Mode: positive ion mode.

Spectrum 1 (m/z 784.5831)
184.073 = 999 "C5H15NO4P+"
146.982 = 165
599.500 = 126 "C39H67O4+"
185.077 = 101
723.496 = 84
782.569 = 84
577.518 = 58 "C37H69O4+"
124.999 = 49 "C2H6O4P+"
600.497 = 47 "C38H66NO4+"
164.994 = 39
784.582 = 37 "C44H83NO8P+ (precursor)"
598.492 = 35
724.503 = 33
ID: Likely formula C44H82NO8P ([M+H]+, ion C44H83NO8P+). RT 425 s.

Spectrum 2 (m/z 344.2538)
86.095 = 999 "C5H12N+"
185.164 = 904 "C10H21N2O+"
229.154 = 457 "C11H21N2O3+"
187.144 = 263 "C9H19N2O2+"
186.169 = 217
245.183 = 202
143.119 = 185
199.179 = 180 "C11H23N2O+"
223.140 = 158
213.158 = 152 "C11H21N2O2+"
110.070 = 144 "C5H8N3+"
142.122 = 119 "C8H16NO+"
231.172 = 118 "C14H21N3+•"
215.140 = 113
211.112 = 108
87.099 = 101
152.113 = 101
253.056 = 98
198.127 = 96 "C14H16N+"
187.080 = 93
165.066 = 91 "C8H9N2O2+"
169.097 = 91 "C8H13N2O2+"
ID: The ion is C17H34N3O4+. RT 118 s.
Structure candidates for C17H33N3O4 [M+H]+, most likely first: Leu-Val-Ile, CCC(C)C(NC(=O)C(NC(=O)C(N)CC(C)C)C(C)C)C(=O)O: 0.15; Val-Ile-Ile, CCC(C)C(NC(=O)C(NC(=O)C(N)C(C)C)C(C)CC)C(=O)O: 0.10; Leu-Val-Leu, CC(C)CC(N)C(=O)NC(C(=O)NC(CC(C)C)C(=O)O)C(C)C: 0.05; Val-Ile-Leu, CCC(C)C(NC(=O)C(N)C(C)C)C(=O)NC(CC(C)C)C(=O)O: 0.04; Ile-Val-Ile, CCC(C)C(N)C(=O)NC(C(=O)NC(C(=O)O)C(C)CC)C(C)C: 0.04; not listed: 0.62

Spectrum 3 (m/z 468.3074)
327.287 = 999 "C20H39O3+"
296.290 = 294
328.291 = 240
155.014 = 176
297.292 = 133
367.330 = 123
253.241 = 120
84.093 = 112
293.306 = 112
143.085 = 107 "C11H11+"
152.066 = 107
115.072 = 100
119.084 = 100 "C9H11+"
251.238 = 95
117.972 = 92
159.123 = 92
269.120 = 92
184.073 = 89 "C5H15NO4P+"
185.069 = 89
185.136 = 87
205.066 = 87
98.978 = 84
ID: The ion is C22H47NO7P+. RT 226 s.

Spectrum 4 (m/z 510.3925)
184.072 = 999 "C5H15NO4P+"
104.106 = 768 "C5H14NO+"
124.999 = 236 "C2H6O4P+"
510.389 = 188 "C26H57NO6P+ (precursor)"
181.025 = 119 "C5H10O5P+"
86.095 = 93
468.422 = 89
508.375 = 82
225.086 = 79
161.132 = 76 "C12H17+"
341.303 = 75 "C21H41O3+"
507.338 = 72
384.361 = 69
83.085 = 62 "C6H11+"
109.096 = 58
342.213 = 58
309.206 = 54
107.085 = 51 "C8H11+"
202.128 = 51
241.165 = 51
375.325 = 51 "C25H43O2+"
205.123 = 49
ID: The ion is C26H57NO6P+. Likely class: Glycerophospholipids. RT 273 s.

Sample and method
Sample origin: Mus musculus
MS platform: impact
Material: feces
Genotype: ApoE knockout
Dataset: ApoE-Knockout Mice Hypoxia Antibiotics
Keywords: Fecal, Mouse, Hypoxia
Accession: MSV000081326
